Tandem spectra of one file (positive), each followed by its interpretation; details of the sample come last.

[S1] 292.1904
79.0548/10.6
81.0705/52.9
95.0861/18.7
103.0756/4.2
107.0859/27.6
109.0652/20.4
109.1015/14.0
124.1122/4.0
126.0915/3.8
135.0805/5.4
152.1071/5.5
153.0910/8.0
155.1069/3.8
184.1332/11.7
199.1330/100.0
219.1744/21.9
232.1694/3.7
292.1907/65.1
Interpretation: Composition C17H26NO3+; not identified further. Estimated probability 0.97. RT = 7.9 min.
Fragment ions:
- 79.0548 C6H7+
- 81.0705 C6H9+
- 95.0861 C7H11+
- 103.0756 C5H11O2+
- 107.0859 C8H11+
- 109.0652 C7H9O+
- 109.1015 C8H13+
- 124.1122 C8H14N+
- 135.0805 C9H11O+
- 152.1071 C9H14NO+
- 153.0910 C9H13O2+
- 184.1332 C10H18NO2+
- 199.1330 C11H19O3+ loss of C6H7N
- 219.1744 C15H23O+ loss of C2H3NO2
- 292.1907 C17H26NO3+ precursor

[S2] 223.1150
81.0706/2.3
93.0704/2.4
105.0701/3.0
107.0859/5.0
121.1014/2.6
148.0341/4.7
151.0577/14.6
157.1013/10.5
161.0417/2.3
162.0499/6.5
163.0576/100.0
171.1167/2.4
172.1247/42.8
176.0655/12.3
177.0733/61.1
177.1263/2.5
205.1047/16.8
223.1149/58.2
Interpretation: Composition C13H19OS+; not identified further. Class: Thiophenols. Estimated probability 1.00. RT = 8.0 min.
Fragment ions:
- 107.0859 C8H11+
- 151.0577 C9H11S+ loss of C4H8O
- 157.1013 C12H13+ loss of CH6OS
- 163.0576 C10H11S+ loss of C3H8O
- 172.1247 C13H16+•
- 176.0655 C11H12S+•
- 177.0733 C11H13S+ loss of C2H6O
- 205.1047 C13H17S+ loss of H2O
- 223.1149 C13H19OS+ precursor

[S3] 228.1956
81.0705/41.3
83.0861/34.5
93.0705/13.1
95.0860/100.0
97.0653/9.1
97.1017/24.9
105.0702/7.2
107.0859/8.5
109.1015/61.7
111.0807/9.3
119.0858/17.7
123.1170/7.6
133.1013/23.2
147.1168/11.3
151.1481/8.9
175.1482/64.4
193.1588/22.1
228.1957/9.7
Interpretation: Composition C13H26NO2+; not identified further. Class: Fatty Acyls. Estimated probability 1.00. RT = 8.0 min.
Fragment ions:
- 81.0705 C6H9+
- 83.0861 C6H11+
- 93.0705 C7H9+
- 95.0860 C7H11+
- 97.0653 C6H9O+
- 97.1017 C7H13+
- 105.0702 C8H9+
- 107.0859 C8H11+
- 109.1015 C8H13+
- 111.0807 C7H11O+
- 119.0858 C9H11+
- 123.1170 C9H15+
- 133.1013 C10H13+ loss of C3H13NO2
- 147.1168 C11H15+ loss of C2H11NO2
- 151.1481 C11H19+ loss of C2H7NO2
- 175.1482 C13H19+ loss of 2 H2O + NH3
- 193.1588 C13H21O+ loss of H2O + NH3
- 228.1957 C13H26NO2+ precursor

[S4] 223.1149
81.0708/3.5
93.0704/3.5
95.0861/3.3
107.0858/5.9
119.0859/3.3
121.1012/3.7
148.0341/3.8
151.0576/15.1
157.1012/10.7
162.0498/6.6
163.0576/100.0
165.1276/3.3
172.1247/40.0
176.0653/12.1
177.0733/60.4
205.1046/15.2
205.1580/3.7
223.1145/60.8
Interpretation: Ion C13H19OS+, likely [M+H]+ of C13H18OS; structure open. Class: Thiophenols. Estimated probability 0.91. RT = 8.0 min.
Fragment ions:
- 107.0858 C8H11+
- 151.0576 C9H11S+ loss of C4H8O
- 157.1012 C12H13+ loss of CH6OS
- 163.0576 C10H11S+ loss of C3H8O
- 172.1247 C13H16+•
- 176.0653 C11H12S+•
- 177.0733 C11H13S+ loss of C2H6O
- 205.1046 C13H17S+ loss of H2O
- 223.1145 C13H19OS+ precursor

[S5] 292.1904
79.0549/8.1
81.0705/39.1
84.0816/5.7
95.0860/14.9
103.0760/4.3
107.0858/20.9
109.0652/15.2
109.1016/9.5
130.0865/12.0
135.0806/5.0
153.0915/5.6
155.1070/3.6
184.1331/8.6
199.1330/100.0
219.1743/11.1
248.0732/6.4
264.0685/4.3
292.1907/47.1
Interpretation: Composition C17H26NO3+; not identified further. Estimated probability 0.97. RT = 8.0 min.
Fragment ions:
- 79.0549 C6H7+
- 81.0705 C6H9+
- 84.0816 C5H10N+
- 95.0860 C7H11+
- 103.0760 C5H11O2+
- 107.0858 C8H11+
- 109.0652 C7H9O+
- 109.1016 C8H13+
- 130.0865 C6H12NO2+
- 135.0806 C9H11O+
- 153.0915 C9H13O2+
- 184.1331 C10H18NO2+
- 199.1330 C11H19O3+ loss of C6H7N
- 219.1743 C15H23O+ loss of C2H3NO2
- 292.1907 C17H26NO3+ precursor

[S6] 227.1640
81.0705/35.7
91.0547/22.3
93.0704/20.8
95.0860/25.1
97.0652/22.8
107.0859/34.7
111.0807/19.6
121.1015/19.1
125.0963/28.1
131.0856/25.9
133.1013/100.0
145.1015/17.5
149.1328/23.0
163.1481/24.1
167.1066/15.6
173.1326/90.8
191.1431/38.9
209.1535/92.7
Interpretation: Composition C13H23O3+; not identified further. Estimated probability 1.00. RT = 8.1 min.
Fragment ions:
- 81.0705 C6H9+
- 91.0547 C7H7+
- 93.0704 C7H9+
- 95.0860 C7H11+
- 97.0652 C6H9O+
- 107.0859 C8H11+
- 111.0807 C7H11O+
- 121.1015 C9H13+
- 125.0963 C8H13O+
- 131.0856 C10H11+ loss of C3H12O3
- 133.1013 C10H13+ loss of C3H10O3
- 145.1015 C11H13+ loss of C2H10O3
- 149.1328 C11H17+ loss of C2H6O3
- 163.1481 C12H19+ loss of CH2O2 + H2O
- 167.1066 C10H15O2+ loss of C3H8O
- 173.1326 C13H17+ loss of 3 H2O
- 191.1431 C13H19O+ loss of 2 H2O
- 209.1535 C13H21O2+ loss of H2O

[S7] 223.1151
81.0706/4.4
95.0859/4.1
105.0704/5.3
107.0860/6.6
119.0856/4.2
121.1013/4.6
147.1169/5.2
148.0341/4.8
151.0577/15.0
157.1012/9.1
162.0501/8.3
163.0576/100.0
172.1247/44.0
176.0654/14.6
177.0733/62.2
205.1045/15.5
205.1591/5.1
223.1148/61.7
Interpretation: Ion C13H19OS+, likely [M+H]+ of C13H18OS; structure open. Class: Thiophenols. Estimated probability 0.90. RT = 8.1 min.
Fragment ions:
- 81.0706 C6H9+
- 95.0859 C7H11+
- 105.0704 C8H9+
- 107.0860 C8H11+
- 119.0856 C9H11+
- 121.1013 C9H13+
- 147.1169 C11H15+ loss of C2H4OS
- 151.0577 C9H11S+ loss of C4H8O
- 157.1012 C12H13+ loss of CH6OS
- 163.0576 C10H11S+ loss of C3H8O
- 172.1247 C13H16+•
- 176.0654 C11H12S+•
- 177.0733 C11H13S+ loss of C2H6O
- 205.1045 C13H17S+ loss of H2O
- 223.1148 C13H19OS+ precursor

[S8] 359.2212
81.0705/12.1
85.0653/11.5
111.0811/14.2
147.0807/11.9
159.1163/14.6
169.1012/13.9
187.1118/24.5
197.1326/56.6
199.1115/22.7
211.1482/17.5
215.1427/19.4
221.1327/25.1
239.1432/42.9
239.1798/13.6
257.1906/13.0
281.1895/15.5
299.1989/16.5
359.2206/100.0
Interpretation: Composition C22H31O4+; not identified further. Estimated probability 1.00. RT = 8.1 min.
Fragment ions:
- 81.0705 C6H9+
- 85.0653 C5H9O+
- 111.0811 C7H11O+
- 147.0807 C10H11O+
- 159.1163 C12H15+
- 169.1012 C13H13+
- 187.1118 C13H15O+
- 197.1326 C15H17+
- 199.1115 C14H15O+
- 211.1482 C16H19+
- 215.1427 C15H19O+
- 239.1432 C17H19O+
- 239.1798 C18H23+
- 257.1906 C18H25O+
- 281.1895 C20H25O+ loss of C2H6O3
- 359.2206 C22H31O4+ precursor

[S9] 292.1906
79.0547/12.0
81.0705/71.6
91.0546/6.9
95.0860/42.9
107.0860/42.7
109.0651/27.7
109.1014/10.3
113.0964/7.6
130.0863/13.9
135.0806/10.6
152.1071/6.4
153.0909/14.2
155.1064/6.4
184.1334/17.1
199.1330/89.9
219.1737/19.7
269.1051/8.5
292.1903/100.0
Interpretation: Composition C17H26NO3+; not identified further. Estimated probability 0.97. RT = 8.2 min.
Fragment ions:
- 79.0547 C6H7+
- 81.0705 C6H9+
- 91.0546 C7H7+
- 95.0860 C7H11+
- 107.0860 C8H11+
- 109.0651 C7H9O+
- 109.1014 C8H13+
- 113.0964 C7H13O+
- 130.0863 C6H12NO2+
- 135.0806 C9H11O+
- 152.1071 C9H14NO+
- 153.0909 C9H13O2+
- 155.1064 C9H15O2+
- 184.1334 C10H18NO2+
- 199.1330 C11H19O3+ loss of C6H7N
- 292.1903 C17H26NO3+ precursor

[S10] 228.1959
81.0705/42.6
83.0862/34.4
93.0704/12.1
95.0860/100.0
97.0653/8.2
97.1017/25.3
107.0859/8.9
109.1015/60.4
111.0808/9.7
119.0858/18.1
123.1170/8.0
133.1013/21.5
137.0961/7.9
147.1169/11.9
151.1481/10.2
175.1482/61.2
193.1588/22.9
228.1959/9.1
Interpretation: Composition C13H26NO2+; not identified further. Class: Fatty Acyls. Estimated probability 1.00. RT = 8.2 min.
Fragment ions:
- 81.0705 C6H9+
- 83.0862 C6H11+
- 93.0704 C7H9+
- 95.0860 C7H11+
- 97.0653 C6H9O+
- 97.1017 C7H13+
- 107.0859 C8H11+
- 109.1015 C8H13+
- 111.0808 C7H11O+
- 119.0858 C9H11+
- 123.1170 C9H15+
- 133.1013 C10H13+ loss of C3H13NO2
- 147.1169 C11H15+ loss of C2H11NO2
- 151.1481 C11H19+ loss of C2H7NO2
- 175.1482 C13H19+ loss of 2 H2O + NH3
- 193.1588 C13H21O+ loss of H2O + NH3
- 228.1959 C13H26NO2+ precursor

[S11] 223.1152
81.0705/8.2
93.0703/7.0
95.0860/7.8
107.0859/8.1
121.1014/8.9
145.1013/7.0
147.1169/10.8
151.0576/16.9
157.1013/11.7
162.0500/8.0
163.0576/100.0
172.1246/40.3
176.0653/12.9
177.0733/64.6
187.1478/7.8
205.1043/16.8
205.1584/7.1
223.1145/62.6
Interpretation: Composition C13H19OS+; not identified further. Estimated probability 0.97. RT = 8.2 min.
Fragment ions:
- 81.0705 C6H9+
- 93.0703 C7H9+
- 95.0860 C7H11+
- 107.0859 C8H11+
- 121.1014 C9H13+
- 145.1013 C11H13+ loss of C2H6OS
- 147.1169 C11H15+ loss of C2H4OS
- 151.0576 C9H11S+ loss of C4H8O
- 157.1013 C12H13+ loss of CH6OS
- 163.0576 C10H11S+ loss of C3H8O
- 172.1246 C13H16+•
- 176.0653 C11H12S+•
- 177.0733 C11H13S+ loss of C2H6O
- 205.1043 C13H17S+ loss of H2O
- 223.1145 C13H19OS+ precursor

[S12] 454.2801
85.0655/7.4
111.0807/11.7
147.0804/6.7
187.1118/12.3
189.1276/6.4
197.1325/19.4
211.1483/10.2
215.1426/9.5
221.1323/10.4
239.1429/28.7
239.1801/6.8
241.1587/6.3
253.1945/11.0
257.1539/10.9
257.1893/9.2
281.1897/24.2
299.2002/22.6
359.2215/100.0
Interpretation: Ion C24H40NO7+, likely [M+NH4]+ of C24H36O7; structure open. Estimated probability 0.99. RT = 8.3 min.
Fragment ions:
- 85.0655 C5H9O+
- 111.0807 C7H11O+
- 147.0804 C10H11O+
- 187.1118 C13H15O+
- 189.1276 C13H17O+
- 197.1325 C15H17+
- 211.1483 C16H19+
- 215.1426 C15H19O+
- 221.1323 C17H17+
- 239.1429 C17H19O+
- 239.1801 C18H23+
- 241.1587 C17H21O+
- 359.2215 C22H31O4+ loss of C2H9NO3

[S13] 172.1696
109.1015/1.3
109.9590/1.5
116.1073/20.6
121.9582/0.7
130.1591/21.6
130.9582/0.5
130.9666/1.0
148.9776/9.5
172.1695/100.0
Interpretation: Ion C10H22NO+, likely [M+H]+ of C10H21NO; structure open. Class: Carboxylic acids and derivatives. Estimated probability 0.97. RT = 8.3 min.
Chance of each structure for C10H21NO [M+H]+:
- N,N-Dibutylacetamide, CCCCN(CCCC)C(C)=O (0.17)
- not listed (0.83)
Fragment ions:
- 109.1015 C8H13+ loss of C2H9NO
- 116.1073 C6H14NO+ loss of C4H8
- 130.1591 C8H20N+ loss of C2H2O
- 172.1695 C10H22NO+ precursor

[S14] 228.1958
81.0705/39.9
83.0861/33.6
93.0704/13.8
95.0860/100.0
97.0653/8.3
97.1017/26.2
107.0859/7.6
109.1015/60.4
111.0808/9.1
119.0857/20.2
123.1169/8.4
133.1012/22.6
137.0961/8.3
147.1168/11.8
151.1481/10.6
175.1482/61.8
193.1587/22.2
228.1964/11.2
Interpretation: Composition C13H26NO2+; not identified further. Class: Fatty Acyls. Estimated probability 1.00. RT = 8.3 min.
Fragment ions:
- 81.0705 C6H9+
- 83.0861 C6H11+
- 93.0704 C7H9+
- 95.0860 C7H11+
- 97.0653 C6H9O+
- 97.1017 C7H13+
- 107.0859 C8H11+
- 109.1015 C8H13+
- 111.0808 C7H11O+
- 119.0857 C9H11+
- 123.1169 C9H15+
- 133.1012 C10H13+ loss of C3H13NO2
- 147.1168 C11H15+ loss of C2H11NO2
- 151.1481 C11H19+ loss of C2H7NO2
- 175.1482 C13H19+ loss of 2 H2O + NH3
- 193.1587 C13H21O+ loss of H2O + NH3
- 228.1964 C13H26NO2+ precursor

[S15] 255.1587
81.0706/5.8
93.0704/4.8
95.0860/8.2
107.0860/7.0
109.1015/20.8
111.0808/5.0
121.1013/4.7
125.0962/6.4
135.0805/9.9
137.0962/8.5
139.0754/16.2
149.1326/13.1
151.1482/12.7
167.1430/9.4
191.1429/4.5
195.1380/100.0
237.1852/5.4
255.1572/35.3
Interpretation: Composition C14H23O4+; not identified further. Estimated probability 0.99. RT = 8.3 min.
Fragment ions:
- 81.0706 C6H9+
- 93.0704 C7H9+
- 95.0860 C7H11+
- 107.0860 C8H11+
- 109.1015 C8H13+
- 111.0808 C7H11O+
- 121.1013 C9H13+
- 125.0962 C8H13O+
- 135.0805 C9H11O+
- 137.0962 C9H13O+
- 139.0754 C8H11O2+
- 149.1326 C11H17+
- 151.1482 C11H19+
- 167.1430 C11H19O+ loss of C3H4O3
- 191.1429 C13H19O+ loss of CH2O2 + H2O
- 195.1380 C12H19O2+ loss of C2H4O2
- 255.1572 C14H23O4+ precursor

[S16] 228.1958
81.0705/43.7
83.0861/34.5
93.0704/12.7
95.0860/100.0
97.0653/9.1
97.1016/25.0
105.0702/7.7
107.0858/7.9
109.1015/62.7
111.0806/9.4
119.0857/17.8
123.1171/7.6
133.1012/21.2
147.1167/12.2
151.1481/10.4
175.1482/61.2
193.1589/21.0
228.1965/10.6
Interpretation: Composition C13H26NO2+; not identified further. Class: Fatty Acyls. Estimated probability 1.00. RT = 8.4 min.
Fragment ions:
- 81.0705 C6H9+
- 83.0861 C6H11+
- 93.0704 C7H9+
- 95.0860 C7H11+
- 97.0653 C6H9O+
- 97.1016 C7H13+
- 105.0702 C8H9+
- 107.0858 C8H11+
- 109.1015 C8H13+
- 111.0806 C7H11O+
- 119.0857 C9H11+
- 123.1171 C9H15+
- 133.1012 C10H13+ loss of C3H13NO2
- 147.1167 C11H15+ loss of C2H11NO2
- 151.1481 C11H19+ loss of C2H7NO2
- 175.1482 C13H19+ loss of 2 H2O + NH3
- 193.1589 C13H21O+ loss of H2O + NH3
- 228.1965 C13H26NO2+ precursor

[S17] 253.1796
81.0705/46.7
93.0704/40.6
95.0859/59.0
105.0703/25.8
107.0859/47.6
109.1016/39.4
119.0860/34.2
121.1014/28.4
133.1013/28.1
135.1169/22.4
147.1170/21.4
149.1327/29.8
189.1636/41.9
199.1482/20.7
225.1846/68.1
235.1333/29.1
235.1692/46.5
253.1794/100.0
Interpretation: Composition C15H25O3+; not identified further. Estimated probability 1.00. RT = 8.4 min.
Fragment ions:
- 81.0705 C6H9+
- 93.0704 C7H9+
- 95.0859 C7H11+
- 105.0703 C8H9+
- 107.0859 C8H11+
- 109.1016 C8H13+
- 119.0860 C9H11+
- 121.1014 C9H13+
- 133.1013 C10H13+
- 135.1169 C10H15+
- 147.1170 C11H15+
- 149.1327 C11H17+
- 189.1636 C14H21+ loss of CH2O2 + H2O
- 199.1482 C15H19+ loss of 3 H2O
- 225.1846 C14H25O2+ loss of CO
- 235.1692 C15H23O2+ loss of H2O
- 253.1794 C15H25O3+ precursor

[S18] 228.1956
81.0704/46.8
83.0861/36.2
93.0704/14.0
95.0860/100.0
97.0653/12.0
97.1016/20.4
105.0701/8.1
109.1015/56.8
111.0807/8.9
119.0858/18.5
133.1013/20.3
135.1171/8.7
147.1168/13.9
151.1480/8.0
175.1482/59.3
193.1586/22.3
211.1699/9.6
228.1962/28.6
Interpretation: Composition C13H26NO2+; not identified further. Class: Fatty Acyls. Estimated probability 1.00. RT = 8.5 min.
Fragment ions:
- 81.0704 C6H9+
- 83.0861 C6H11+
- 93.0704 C7H9+
- 95.0860 C7H11+
- 97.0653 C6H9O+
- 97.1016 C7H13+
- 105.0701 C8H9+
- 109.1015 C8H13+
- 111.0807 C7H11O+
- 119.0858 C9H11+
- 133.1013 C10H13+ loss of C3H13NO2
- 135.1171 C10H15+ loss of C3H11NO2
- 147.1168 C11H15+ loss of C2H11NO2
- 151.1480 C11H19+ loss of C2H7NO2
- 175.1482 C13H19+ loss of 2 H2O + NH3
- 193.1586 C13H21O+ loss of H2O + NH3
- 211.1699 C13H23O2+ loss of NH3
- 228.1962 C13H26NO2+ precursor

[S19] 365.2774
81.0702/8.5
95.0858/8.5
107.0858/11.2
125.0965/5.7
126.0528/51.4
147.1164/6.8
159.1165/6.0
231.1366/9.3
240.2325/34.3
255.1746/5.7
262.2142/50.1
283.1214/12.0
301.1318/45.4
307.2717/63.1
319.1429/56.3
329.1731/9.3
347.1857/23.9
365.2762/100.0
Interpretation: Lauramidopropyl betaine, CCCCCCCCCCCC(=O)NCCC[N+](C)(C)CC(=O)[O-] or a close isomer (C19H38N2O3, [M+Na]+). Estimated probability 0.92. RT = 8.5 min.
Chance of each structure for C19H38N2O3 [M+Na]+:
- Lauramidopropyl betaine, CCCCCCCCCCCC(=O)NCCC[N+](C)(C)CC(=O)[O-] (0.92)
- not listed (0.08)
Fragment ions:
- 81.0702 C6H9+
- 95.0858 C7H11+
- 107.0858 C8H11+
- 125.0965 C8H13O+
- 126.0528 C4H9NNaO2+
- 147.1164 C11H15+
- 159.1165 C12H15+
- 240.2325 C15H30NO+
- 262.2142 C15H29NNaO+
- 307.2717 C17H36N2NaO+ loss of C2H2O2
- 365.2762 C19H38N2NaO3+ precursor

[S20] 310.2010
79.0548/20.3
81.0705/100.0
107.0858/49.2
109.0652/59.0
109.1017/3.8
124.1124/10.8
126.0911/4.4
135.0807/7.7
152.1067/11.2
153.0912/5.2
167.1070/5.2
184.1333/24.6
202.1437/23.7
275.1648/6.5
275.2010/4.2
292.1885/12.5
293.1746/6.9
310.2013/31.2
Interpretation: Composition C17H28NO4+; not identified further. Estimated probability 1.00. RT = 8.6 min.
Fragment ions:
- 79.0548 C6H7+
- 81.0705 C6H9+
- 107.0858 C8H11+
- 109.0652 C7H9O+
- 124.1124 C8H14N+
- 126.0911 C7H12NO+
- 135.0807 C9H11O+
- 152.1067 C9H14NO+
- 153.0912 C9H13O2+
- 167.1070 C10H15O2+
- 184.1333 C10H18NO2+
- 202.1437 C10H20NO3+
- 275.1648 C17H23O3+ loss of H2O + NH3
- 293.1746 C17H25O4+ loss of NH3
- 310.2013 C17H28NO4+ precursor

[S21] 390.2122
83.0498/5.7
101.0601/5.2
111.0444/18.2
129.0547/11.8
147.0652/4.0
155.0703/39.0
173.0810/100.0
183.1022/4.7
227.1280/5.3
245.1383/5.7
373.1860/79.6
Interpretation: Ion C18H32NO8+, likely [M+NH4]+ of C18H28O8; structure open. Class: Carboxylic acids and derivatives. Estimated probability 1.00. RT = 8.7 min.
Chance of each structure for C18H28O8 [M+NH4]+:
- O=C1CCCCC(=O)OCCOC(=O)CCCCC(=O)OCCCCO1 (in silico) (0.11)
- not listed (0.89)
Fragment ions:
- 83.0498 C5H7O+
- 101.0601 C5H9O2+
- 111.0444 C6H7O2+
- 129.0547 C6H9O3+
- 147.0652 C6H11O4+
- 155.0703 C8H11O3+
- 173.0810 C8H13O4+
- 183.1022 C10H15O3+
- 227.1280 C12H19O4+
- 245.1383 C12H21O5+
- 373.1860 C18H29O8+ loss of NH3

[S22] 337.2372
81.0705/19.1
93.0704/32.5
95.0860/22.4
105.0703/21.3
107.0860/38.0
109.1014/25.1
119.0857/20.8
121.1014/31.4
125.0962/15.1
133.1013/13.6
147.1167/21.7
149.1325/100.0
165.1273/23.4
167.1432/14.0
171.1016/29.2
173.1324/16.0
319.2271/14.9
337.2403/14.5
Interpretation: Composition C20H33O4+; not identified further. Estimated probability 1.00. RT = 8.7 min.
Fragment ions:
- 81.0705 C6H9+
- 93.0704 C7H9+
- 95.0860 C7H11+
- 105.0703 C8H9+
- 107.0860 C8H11+
- 109.1014 C8H13+
- 119.0857 C9H11+
- 121.1014 C9H13+
- 125.0962 C8H13O+
- 133.1013 C10H13+
- 147.1167 C11H15+
- 149.1325 C11H17+
- 165.1273 C11H17O+
- 167.1432 C11H19O+
- 171.1016 C9H15O3+
- 173.1324 C13H17+
- 319.2271 C20H31O3+ loss of H2O
- 337.2403 C20H33O4+ precursor

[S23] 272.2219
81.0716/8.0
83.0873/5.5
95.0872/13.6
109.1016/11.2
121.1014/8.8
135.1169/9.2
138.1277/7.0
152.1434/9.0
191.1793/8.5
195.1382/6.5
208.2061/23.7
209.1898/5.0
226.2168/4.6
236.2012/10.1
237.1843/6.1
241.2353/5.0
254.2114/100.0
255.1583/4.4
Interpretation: Ion C15H30NO3+, likely [M+H]+ of C15H29NO3; structure open. Estimated probability 0.98. RT = 8.7 min.
Chance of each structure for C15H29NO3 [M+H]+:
- 15-amino-15-oxopentadecanoic acid, NC(=O)CCCCCCCCCCCCCC(=O)O (in silico) (0.16)
- not listed (0.84)
Fragment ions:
- 109.1016 C8H13+
- 121.1014 C9H13+
- 135.1169 C10H15+
- 138.1277 C9H16N+
- 152.1434 C10H18N+
- 191.1793 C14H23+ loss of CH7NO3
- 195.1382 C12H19O2+ loss of C3H11NO
- 208.2061 C14H26N+ loss of CH2O2 + H2O
- 209.1898 C14H25O+ loss of CH5NO2
- 226.2168 C14H28NO+ loss of CH2O2
- 236.2012 C15H26NO+ loss of 2 H2O
- 254.2114 C15H28NO2+ loss of H2O

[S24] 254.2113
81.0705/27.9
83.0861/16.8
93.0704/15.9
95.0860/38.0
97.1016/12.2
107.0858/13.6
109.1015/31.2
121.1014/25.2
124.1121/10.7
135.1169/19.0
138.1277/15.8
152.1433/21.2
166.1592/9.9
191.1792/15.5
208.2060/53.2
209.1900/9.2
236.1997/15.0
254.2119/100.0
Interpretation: Composition C15H28NO2+; not identified further. Estimated probability 0.99. RT = 8.8 min.
Fragment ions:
- 81.0705 C6H9+
- 83.0861 C6H11+
- 93.0704 C7H9+
- 95.0860 C7H11+
- 97.1016 C7H13+
- 107.0858 C8H11+
- 109.1015 C8H13+
- 121.1014 C9H13+
- 124.1121 C8H14N+
- 135.1169 C10H15+
- 138.1277 C9H16N+
- 152.1433 C10H18N+
- 166.1592 C11H20N+ loss of C4H8O2
- 191.1792 C14H23+ loss of CH5NO2
- 208.2060 C14H26N+ loss of CH2O2
- 209.1900 C14H25O+ loss of CH3NO
- 254.2119 C15H28NO2+ precursor

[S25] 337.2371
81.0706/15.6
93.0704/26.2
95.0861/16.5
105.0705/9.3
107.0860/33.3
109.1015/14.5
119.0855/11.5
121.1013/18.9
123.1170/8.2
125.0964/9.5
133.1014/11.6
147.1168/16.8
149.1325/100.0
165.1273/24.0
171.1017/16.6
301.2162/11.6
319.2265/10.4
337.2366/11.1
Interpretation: Composition C20H33O4+; not identified further. Estimated probability 1.00. RT = 8.8 min.
Fragment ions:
- 81.0706 C6H9+
- 93.0704 C7H9+
- 95.0861 C7H11+
- 105.0705 C8H9+
- 107.0860 C8H11+
- 109.1015 C8H13+
- 119.0855 C9H11+
- 121.1013 C9H13+
- 123.1170 C9H15+
- 125.0964 C8H13O+
- 133.1014 C10H13+
- 147.1168 C11H15+
- 149.1325 C11H17+
- 165.1273 C11H17O+
- 171.1017 C9H15O3+
- 301.2162 C20H29O2+ loss of 2 H2O
- 319.2265 C20H31O3+ loss of H2O
- 337.2366 C20H33O4+ precursor

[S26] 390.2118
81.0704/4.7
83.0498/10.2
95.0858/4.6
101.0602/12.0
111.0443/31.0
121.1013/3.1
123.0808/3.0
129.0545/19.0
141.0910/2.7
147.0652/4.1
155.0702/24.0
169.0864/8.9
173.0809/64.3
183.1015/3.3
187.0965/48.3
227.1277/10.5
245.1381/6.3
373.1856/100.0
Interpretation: Ion C18H32NO8+, likely [M+NH4]+ of C18H28O8; structure open. Estimated probability 0.96. RT = 8.9 min.
Chance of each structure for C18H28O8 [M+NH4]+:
- CC1COC(=O)CCCCC(=O)OC(C)COC(=O)CCCCC(=O)O1 (in silico) (0.06)
- O=C1CCCCC(=O)OCCCOC(=O)CCCCC(=O)OCCCO1 (in silico) (0.04)
- not listed (0.90)
Fragment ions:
- 81.0704 C6H9+
- 83.0498 C5H7O+
- 95.0858 C7H11+
- 101.0602 C5H9O2+
- 111.0443 C6H7O2+
- 129.0545 C6H9O3+
- 147.0652 C6H11O4+
- 155.0702 C8H11O3+
- 169.0864 C9H13O3+
- 173.0809 C8H13O4+
- 187.0965 C9H15O4+
- 227.1277 C12H19O4+
- 245.1381 C12H21O5+
- 373.1856 C18H29O8+ loss of NH3

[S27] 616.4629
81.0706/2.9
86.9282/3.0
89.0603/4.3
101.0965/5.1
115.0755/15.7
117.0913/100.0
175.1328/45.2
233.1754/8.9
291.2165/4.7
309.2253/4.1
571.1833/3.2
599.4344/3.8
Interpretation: PPG (10), CC(O)COC(C)COC(C)COC(C)COC(C)COC(C)COC(C)COC(C)COC(C)COC(C)CO or a close isomer (C30H62O11, [M+NH4]+). Class: Organooxygen compounds. Estimated probability 0.94. RT = 8.9 min.
Chance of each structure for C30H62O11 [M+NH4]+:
- PPG (10), CC(O)COC(C)COC(C)COC(C)COC(C)COC(C)COC(C)COC(C)COC(C)COC(C)CO (0.48)
- CC(O)COC(C)COC(C)COC(C)COC(C)COCC(C)OCC(C)OCC(C)OCC(C)OCC(C)O (0.10)
- not listed (0.42)
Fragment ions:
- 89.0603 C4H9O2+
- 101.0965 C6H13O+
- 115.0755 C6H11O2+
- 117.0913 C6H13O2+
- 175.1328 C9H19O3+
- 233.1754 C12H25O4+
- 291.2165 C15H31O5+

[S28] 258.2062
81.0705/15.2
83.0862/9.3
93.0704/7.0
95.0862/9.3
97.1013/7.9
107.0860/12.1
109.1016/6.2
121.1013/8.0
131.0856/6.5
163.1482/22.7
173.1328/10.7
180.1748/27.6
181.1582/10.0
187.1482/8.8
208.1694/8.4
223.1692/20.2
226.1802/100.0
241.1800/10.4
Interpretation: Composition C14H28NO3+; not identified further. Class: Fatty Acyls. Estimated probability 1.00. RT = 9.1 min.
Fragment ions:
- 81.0705 C6H9+
- 83.0862 C6H11+
- 93.0704 C7H9+
- 95.0862 C7H11+
- 97.1013 C7H13+
- 107.0860 C8H11+
- 109.1016 C8H13+
- 121.1013 C9H13+
- 131.0856 C10H11+
- 163.1482 C12H19+ loss of C2H9NO3
- 173.1328 C13H17+ loss of CH11NO3
- 180.1748 C12H22N+ loss of C2H6O3
- 181.1582 C12H21O+ loss of C2H7NO2
- 187.1482 C14H19+ loss of H9NO3
- 208.1694 C13H22NO+ loss of CH6O2
- 223.1692 C14H23O2+ loss of H2O + NH3
- 226.1802 C13H24NO2+ loss of CH4O
- 241.1800 C14H25O3+ loss of NH3

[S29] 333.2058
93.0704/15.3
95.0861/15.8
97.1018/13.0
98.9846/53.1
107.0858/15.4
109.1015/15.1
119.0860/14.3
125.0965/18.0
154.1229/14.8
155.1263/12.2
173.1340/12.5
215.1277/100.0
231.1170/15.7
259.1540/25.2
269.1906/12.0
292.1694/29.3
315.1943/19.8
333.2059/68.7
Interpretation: Composition C20H29O4+; not identified further. Estimated probability 1.00. RT = 9.3 min.
Fragment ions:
- 93.0704 C7H9+
- 95.0861 C7H11+
- 97.1018 C7H13+
- 107.0858 C8H11+
- 109.1015 C8H13+
- 119.0860 C9H11+
- 125.0965 C8H13O+
- 215.1277 C11H19O4+
- 231.1170 C18H15+
- 269.1906 C19H25O+ loss of CH2O2 + H2O
- 333.2059 C20H29O4+ precursor

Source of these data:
Source given for the study: environmental samples
Acquired on: Q Exactive
Preparation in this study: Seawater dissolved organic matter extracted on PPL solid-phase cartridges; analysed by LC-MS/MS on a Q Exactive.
Run details: setting: coastal survey (MBHUI); material: seawater dissolved organic matter (PPL extract); extract: PPL solid phase extraction
Study: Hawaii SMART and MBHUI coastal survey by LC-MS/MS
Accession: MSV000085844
